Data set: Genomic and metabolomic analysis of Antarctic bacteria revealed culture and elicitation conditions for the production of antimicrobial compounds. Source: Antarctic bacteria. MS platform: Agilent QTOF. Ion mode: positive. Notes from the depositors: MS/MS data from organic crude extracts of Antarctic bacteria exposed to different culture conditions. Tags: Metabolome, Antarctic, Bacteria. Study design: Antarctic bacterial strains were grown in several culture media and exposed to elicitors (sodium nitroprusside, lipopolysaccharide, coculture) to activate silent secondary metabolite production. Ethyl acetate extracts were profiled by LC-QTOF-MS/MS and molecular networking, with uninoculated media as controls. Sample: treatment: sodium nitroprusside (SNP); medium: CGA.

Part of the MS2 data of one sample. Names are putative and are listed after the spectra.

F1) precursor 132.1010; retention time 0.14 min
58.0650 742 C3H8N+
59.0734 999
60.0808 440 C3H10N+
73.0281 303 C3H5O2+
77.0368 65
92.8978 50
107.0496 149
116.0678 84
117.0770 41
132.1015 767 C6H14NO2+ precursor
F2) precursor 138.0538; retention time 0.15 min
50.0134 180
51.0229 264 C4H3+
53.0411 198
55.0546 147 C4H7+
55.9340 413
58.0642 73
65.0382 504 C5H5+
66.0315 110
66.0463 577
67.0416 144
67.0504 132
68.0576 41
77.0364 391
78.0337 428 C5H4N+
79.0410 999
79.9616 46
92.0516 569
93.0570 289
94.0627 438
95.0655 142
95.0748 43
120.9256 75
F3) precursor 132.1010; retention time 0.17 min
55.0162 72 C3H3O+
58.0651 852 C3H8N+
59.0731 758
60.0800 388 C3H10N+
73.0264 314
77.0362 74
107.0476 61
132.1013 999 C6H14NO2+ precursor
F4) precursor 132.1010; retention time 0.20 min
58.0648 999 C3H8N+
59.0716 646
60.0798 537 C3H10N+
73.0269 559 C3H5O2+
77.0377 134
86.0939 43
107.0471 364
132.1016 661 C6H14NO2+ precursor
F5) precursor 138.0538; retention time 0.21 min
51.0232 90 C4H3+
51.9386 72
52.0199 143
52.0296 373
53.0367 310
55.0160 166
55.9325 778
60.9834 51
65.0365 375
66.0326 303 C4H4N+
66.0447 107
67.0436 217
67.0526 159 C5H7+
78.0322 999 C5H4N+
79.0401 553
80.0489 113 C5H6N+
81.0290 69
81.9358 205
82.9352 55
83.0049 304
92.0492 420 C6H6N+
93.0542 280
94.0639 423 C6H8N+
95.0609 257
122.9476 57
F6) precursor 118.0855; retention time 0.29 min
52.0166 16 C3H2N+
58.0657 193 C3H8N+
59.0735 195
63.0399 14
67.0276 13
90.9048 20
91.0548 10
91.9015 33
92.8984 15
94.0399 24
102.9532 82
104.9687 15
118.0856 999 C5H12NO2+ precursor
F7) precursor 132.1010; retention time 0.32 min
56.0468 496
58.0637 998 C3H8N+
59.0728 215
60.0793 380 C3H10N+
72.0792 999 C4H10N+
73.0279 721 C3H5O2+
73.0819 236
74.0281 198
74.0577 227
88.0735 51
89.0684 53
90.0897 506 C4H12NO+
132.0973 283
F8) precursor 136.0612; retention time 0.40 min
51.0214 43
52.9466 55
53.0030 68
55.0308 88
67.0268 61
78.0330 60
79.0517 41
81.0336 91
81.9358 139
82.0412 76 C3H4N3+
92.0256 47 C4H2N3+
92.0504 178
94.0383 144 C4H4N3+
94.0648 121
95.0232 43
96.0472 41
96.0772 92
106.9526 47
110.0585 146
119.0350 999 C5H3N4+
120.0330 125
136.0606 882 C5H6N5+ precursor
F9) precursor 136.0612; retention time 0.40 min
51.0216 218
53.0113 54
53.0367 74
55.0302 292 C2H3N2+
55.9333 126
64.9678 80
65.0128 999 C3HN2+
65.0383 378
66.0449 141
67.0302 648 C3H3N2+
68.0240 62
77.0140 299 C4HN2+
77.0366 81
92.0249 925 C4H2N3+
92.0505 211
93.0549 196
94.0439 126
94.0651 55
96.0648 156
119.0349 169 C5H3N4+
136.0592 54
F10) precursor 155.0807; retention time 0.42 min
53.0405 138
55.0400 47
55.0533 111 C4H7+
56.0430 44
57.0458 100 C2H5N2+
58.0277 86 C2H4NO+
68.0483 102 C4H6N+
70.0658 999 C4H8N+
71.0703 144
82.0641 403 C5H8N+
85.0400 103 C3H5N2O+
86.0450 68
98.0577 56
110.0615 65
F11) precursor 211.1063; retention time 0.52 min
55.0531 133 C4H7+
58.0639 563 C3H8N+
68.0494 681 C4H6N+
69.0564 51
70.0654 999 C4H8N+
71.0341 141
72.0809 155 C4H10N+
73.0823 63
79.0531 96 C6H7+
81.0317 54 C5H5O+
82.0640 105 C5H8N+
84.0402 85
84.0786 64
85.0159 106
86.0597 656 C4H8NO+
87.0634 66
98.0599 638 C5H8NO+
99.0623 107
100.1089 92
114.0548 251 C5H8NO2+
F12) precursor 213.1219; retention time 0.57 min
55.0536 485 C4H7+
56.0474 81
57.0567 116
58.0288 110 C2H4NO+
58.0661 74 C3H8N+
59.0060 71
67.0505 110
68.0481 999 C4H6N+
69.0555 95
70.9564 63
70.9777 174
71.0339 86
72.0786 471
80.0456 71
84.9577 68
86.0597 578 C4H8NO+
87.0606 175
98.0482 95
100.0753 171 C5H10NO+
126.0426 106
128.0806 48
142.0852 66 C7H12NO2+
153.0648 129 C7H9N2O2+
169.0572 73
170.0676 269
197.1051 51
F13) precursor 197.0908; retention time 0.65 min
60.0790 41 C3H10N+
84.0423 43
86.0605 183 C4H8NO+
87.0625 101
98.0923 40
141.0657 794 C6H9N2O2+
142.0671 38
197.0924 999 C9H13N2O3+ precursor
F14) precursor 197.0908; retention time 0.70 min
55.0163 40 C3H3O+
56.0113 61 C2H2NO+
56.0484 56 C3H6N+
58.0642 522 C3H8N+
68.0492 999 C4H6N+
70.0641 77 C4H8N+
71.0601 56 C3H7N2+
77.0431 57
81.0558 72
84.0426 88 C4H6NO+
86.0602 781 C4H8NO+
87.0650 77
96.0442 62 C5H6NO+
113.0698 117 C5H9N2O+
127.0846 65 C6H11N2O+
128.8705 66
141.0660 115 C6H9N2O2+
151.0826 57
F15) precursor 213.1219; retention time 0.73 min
53.0364 293
55.0164 170 C3H3O+
55.0545 565 C4H7+
57.0208 211
58.0627 65
68.0497 814 C4H6N+
69.0213 96
69.0490 59
72.0801 305 C4H10N+
73.0822 45
80.0496 63 C5H6N+
84.0420 233
86.0594 999 C4H8NO+
94.0679 42
96.0751 68
98.0488 95
112.1101 158 C7H14N+
122.0946 230 C8H12N+
127.0437 99
142.0706 82
152.1047 109
153.0674 58
169.0537 184
F16) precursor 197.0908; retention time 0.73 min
58.0634 72 C3H8N+
68.0495 119 C4H6N+
84.0433 77 C4H6NO+
86.0583 164 C4H8NO+
87.0630 61
114.0521 37
127.8731 16
141.0657 391 C6H9N2O2+
142.0649 44
151.0474 34
151.0814 84
154.0404 20
169.0583 27
169.0975 90 C8H13N2O2+
197.0912 999 C9H13N2O3+ precursor
F17) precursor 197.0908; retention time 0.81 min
54.0323 28 C3H4N+
58.0634 24 C3H8N+
65.0377 19 C5H5+
68.0480 85 C4H6N+
71.8938 25
84.0469 148
85.0438 30
86.0604 165 C4H8NO+
87.0616 41
98.0604 18 C5H8NO+
113.0714 34 C5H9N2O+
123.0573 51
141.0666 417 C6H9N2O2+
142.0659 30
151.0476 19
151.0906 46
169.0939 30
195.0719 51
197.0921 999 C9H13N2O3+ precursor
F18) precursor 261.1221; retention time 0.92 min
70.0661 215 C4H8N+
71.0697 19
86.0587 16
87.0616 10
91.0559 9
94.0627 10
98.0588 22 C5H8NO+
107.0487 78 C7H7O+
120.0818 42
131.0520 20
136.0747 179 C8H10NO+
137.0746 33
155.0814 49 C7H11N2O2+
164.0699 11
170.0762 10
171.0385 33
174.0564 21
187.1157 11
215.1162 55
221.1105 13
233.1288 24 C13H17N2O2+
234.1269 17
243.1135 16
244.0854 16
244.1082 13
261.1242 999 C14H17N2O3+ precursor
F19) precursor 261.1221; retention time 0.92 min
68.0463 102
70.0652 939 C4H8N+
71.0687 104
73.0416 52
86.0608 371
93.0074 58
98.0588 144 C5H8NO+
107.0486 939 C7H7O+
108.0514 52
113.0697 90 C5H9N2O+
114.0520 116
119.0508 75
120.0813 277
121.0859 52
129.0253 75
136.0757 999 C8H10NO+
137.0784 147
154.0696 68
155.0827 341
156.0818 58
167.0772 51
170.0677 102
170.0957 85
171.0386 74
188.1121 60
197.1241 54
233.1270 98 C13H17N2O2+
261.1244 250 C14H17N2O3+ precursor
F20) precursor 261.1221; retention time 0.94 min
70.0655 999 C4H8N+
71.0660 63
73.0402 58
86.0583 45
91.0564 42
98.0591 385 C5H8NO+
107.0492 650 C7H7O+
113.0719 106 C5H9N2O+
119.0467 57
120.0423 70
120.0791 105
129.0313 117
136.0754 870 C8H10NO+
137.0772 169
146.0608 91
147.0392 70
147.0627 40
153.0638 80
154.0734 163
155.0816 295 C7H11N2O2+
171.0395 46
188.1051 56 C12H14NO+
233.1236 69
234.1303 45
261.1216 194 C14H17N2O3+ precursor
F21) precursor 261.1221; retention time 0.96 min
70.0661 279 C4H8N+
98.0583 24 C5H8NO+
107.0476 40 C7H7O+
115.0816 21
136.0762 245 C8H10NO+
137.0774 17
147.0658 19
155.0789 53
171.0403 27
188.1046 37 C12H14NO+
218.1023 14
218.1335 13
219.9758 17
233.1259 34 C13H17N2O2+
234.1311 14
261.1231 999 C14H17N2O3+ precursor
F22) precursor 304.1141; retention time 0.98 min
115.0365 227 C3H8NaO3+
140.0694 25 C7H10NO2+
193.9901 24
304.1140 999 C14H19NNaO5+ precursor

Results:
F1 (132.1010): Likely formula C6H13NO2 ([M+H]+, ion C6H14NO2+).
Candidates for C6H13NO2 [M+H]+, with the chance of each: Beta-alanine betaine, C[N+](C)(C)CCC(=O)[O-] (56%); none of these (44%)
F2 (138.0538): The ion is C7H8NO2+. Class: Pyridines and derivatives.
F3 (132.1010): Likely formula C6H13NO2 ([M+H]+, ion C6H14NO2+). Estimated probability 0.90.
Candidates for C6H13NO2 [M+H]+, with the chance of each: Beta-alanine betaine, C[N+](C)(C)CCC(=O)[O-] (56%); none of these (44%)
F4 (132.1010): Likely formula C6H13NO2 ([M+H]+, ion C6H14NO2+). Estimated probability 0.90.
Candidates for C6H13NO2 [M+H]+, with the chance of each: Beta-alanine betaine, C[N+](C)(C)CCC(=O)[O-] (56%); none of these (44%)
F5 (138.0538): The ion is C7H8NO2+.
F6 (118.0855): The ion is C5H12NO2+. Class: Carboxylic acids and derivatives.
F7 (132.1010): The ion is C6H14NO2+. Estimated probability 1.00.
Candidates for C6H14NO2 [M]+, with the chance of each: acetyloxymethyl(trimethyl)azanium, CC(=O)OC[N+](C)(C)C (28%); none of these (72%)
F8 (136.0612): The ion is C5H6N5+. Estimated probability 1.00.
F9 (136.0612): Level 3: C5H5N5 | [M+H]+ | Adenine or isomer | Nc1nc[nH]c2ncnc1-2. Class: Imidazopyrimidines.
F10 (155.0807): Likely formula C7H10N2O2 ([M+H]+, ion C7H11N2O2+). Class: Carboxylic acids and derivatives.
Candidates for C7H10N2O2 [M+H]+, with the chance of each: Cyclo-prolylglycine, O=C1NCC(=O)N2CCCC12 (38%); 3-prop-2-enylpiperazine-2,5-dione, C=CCC1NC(=O)CNC1=O (15%); 3-propan-2-ylidenepiperazine-2,5-dione, CC(C)=C1NC(=O)CNC1=O (6%); 6,7,8,8a-tetrahydro-4H-pyrrolo[1,2-a]pyrazine-1,3-dione, O=C1CN2CCCC2C(=O)N1 (3%); none of these (38%)
F11 (211.1063): Likely formula C10H14N2O3 ([M+H]+, ion C10H15N2O3+). Class: Carboxylic acids and derivatives.
Candidates for C10H14N2O3 [M+H]+, with the chance of each: Cyclic-Pro-hyp, O=C1C2CC(O)CN2C(=O)C2CCCN12 (47%); none of these (53%)
F12 (213.1219): Likely formula C10H16N2O3 ([M+H]+, ion C10H17N2O3+). Class: Carboxylic acids and derivatives.
Candidates for C10H16N2O3 [M+H]+, with the chance of each: CC(C)C1NC(=O)C2CC(O)CN2C1=O (49%); CC(C)C1NC(=O)C2C(O)CCN2C1=O (10%); none of these (41%)
F13 (197.0908): The ion is C9H13N2O3+.
Candidates, with the chance of each: CC=C1NC(=O)C2CC(O)CN2C1=O as [M+H]+ (in silico) (11%); O=C1NC(CCO)C(=O)N2CC(O)CC12 as [M+H-H2O]+ (5%); none of these (84%)
F14 (197.0908): Likely formula C9H12N2O3 ([M+H]+, ion C9H13N2O3+).
Candidates for C9H12N2O3 [M+H]+, with the chance of each: C=CCN1C(=O)N2CCCC2(O)C1=O (4%); C=CCN1C(=O)C2CC(O)CN2C1=O (in silico) (3%); C=CC1NC(=O)C2CC(O)CN2C1=O (in silico) (3%); O=C1C2CC(O)CN2C(=O)N1C1CC1 (in silico) (3%); none of these (87%)
F15 (213.1219): Likely formula C10H16N2O3 ([M+H]+, ion C10H17N2O3+). Class: Carboxylic acids and derivatives. Estimated probability 0.93.
Candidates for C10H16N2O3 [M+H]+, with the chance of each: CC(C)C1NC(=O)C2CC(O)CN2C1=O (49%); CC(C)C1NC(=O)C2C(O)CCN2C1=O (10%); none of these (41%)
F16 (197.0908): The ion is C9H13N2O3+.
Candidates, with the chance of each: CC=C1NC(=O)C2CC(O)CN2C1=O as [M+H]+ (in silico) (11%); O=C1NC(CCO)C(=O)N2CC(O)CC12 as [M+H-H2O]+ (5%); none of these (84%)
F17 (197.0908): The ion is C9H13N2O3+. Estimated probability 0.99.
Candidates, with the chance of each: CC=C1NC(=O)C2CC(O)CN2C1=O as [M+H]+ (in silico) (11%); O=C1NC(CCO)C(=O)N2CC(O)CC12 as [M+H-H2O]+ (5%); none of these (84%)
F18 (261.1221): Formula C14H16N2O3, ion [M+H]+. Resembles cyclo(tyrosyl-prolyl) (O=C1C(Cc2ccc(O)cc2)N=C(O)C2CCCN12) but not peak for peak; possibly an isomer.
F19 (261.1221): Level 3: C14H16N2O3 | [M+H]+ | cyclo(tyrosyl-prolyl) or isomer | O=C1C(Cc2ccc(O)cc2)N=C(O)C2CCCN12
F20 (261.1221): Formula C14H16N2O3, ion [M+H]+. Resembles cyclo(tyrosyl-prolyl) (O=C1C(Cc2ccc(O)cc2)N=C(O)C2CCCN12) but not peak for peak; possibly an isomer.
F21 (261.1221): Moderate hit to cyclo(tyrosyl-prolyl), O=C1C(Cc2ccc(O)cc2)N=C(O)C2CCCN12; C14H16N2O3 as [M+H]+. The formula is firmer than the structure.
F22 (304.1141): The ion is C14H19NNaO5+.
